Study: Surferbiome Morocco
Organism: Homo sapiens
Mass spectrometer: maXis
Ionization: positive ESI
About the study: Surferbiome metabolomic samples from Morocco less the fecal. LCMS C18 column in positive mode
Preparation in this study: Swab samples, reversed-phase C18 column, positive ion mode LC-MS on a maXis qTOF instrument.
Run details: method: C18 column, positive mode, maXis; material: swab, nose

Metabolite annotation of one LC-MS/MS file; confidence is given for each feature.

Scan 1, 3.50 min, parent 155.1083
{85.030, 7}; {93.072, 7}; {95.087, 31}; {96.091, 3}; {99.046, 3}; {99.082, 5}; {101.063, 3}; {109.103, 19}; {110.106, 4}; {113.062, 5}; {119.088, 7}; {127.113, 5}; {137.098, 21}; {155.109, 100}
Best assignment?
The ion is C9H15O2+. Confidence 1.00.
Annotated peaks: m/z 85.030 C4H5O2+ (loss of C5H10); m/z 93.072 C7H9+ (loss of C2H6O2); m/z 95.087 C7H11+ (loss of C2H4O2); m/z 99.046 C5H7O2+ (loss of C4H8); m/z 99.082 C6H11O+ (loss of C3H4O); m/z 109.103 C8H13+ (loss of CH2O2); m/z 113.062 C6H9O2+ (loss of C3H6); m/z 119.088 C9H11+ (loss of 2 H2O); m/z 127.113 C8H15O+ (loss of CO); m/z 137.098 C9H13O+ (loss of H2O); m/z 155.109 C9H15O2+ precursor

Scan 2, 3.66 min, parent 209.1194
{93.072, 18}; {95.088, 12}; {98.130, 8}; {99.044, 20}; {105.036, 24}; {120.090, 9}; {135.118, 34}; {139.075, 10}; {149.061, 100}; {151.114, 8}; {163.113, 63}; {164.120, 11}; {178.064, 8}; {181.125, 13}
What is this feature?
The ion is C12H17O3+. Confidence 0.98.
Annotated peaks: m/z 93.072 C7H9+; m/z 95.088 C7H11+; m/z 99.044 C5H7O2+; m/z 105.036 C7H5O+; m/z 135.118 C10H15+ (loss of C2H2O3); m/z 149.061 C9H9O2+ (loss of C3H8O); m/z 151.114 C10H15O+ (loss of C2H2O2); m/z 163.113 C11H15O+ (loss of CH2O2); m/z 181.125 C11H17O2+ (loss of CO)

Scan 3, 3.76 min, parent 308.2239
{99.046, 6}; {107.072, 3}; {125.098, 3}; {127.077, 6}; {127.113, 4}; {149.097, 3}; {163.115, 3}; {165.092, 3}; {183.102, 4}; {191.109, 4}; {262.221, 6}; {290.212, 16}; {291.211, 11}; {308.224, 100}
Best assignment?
The ion is C18H30NO3+. Confidence 0.95.
Possible structures for C18H29NO3 [M+H]+ (probability): O=C(O)CC1(CN2CC3(CCCCC3)CC2=O)CCCCC1 (0.17); none of these (0.83)
Annotated peaks: m/z 99.046 C5H7O2+; m/z 107.072 C4H11O3+; m/z 125.098 C8H13O+; m/z 127.077 C7H11O2+; m/z 127.113 C8H15O+; m/z 149.097 C10H13O+; m/z 165.092 C10H13O2+; m/z 183.102 C10H15O3+; m/z 191.109 C12H15O2+; m/z 262.221 C17H28NO+ (loss of CH2O2); m/z 290.212 C18H28NO2+ (loss of H2O); m/z 308.224 C18H30NO3+ precursor
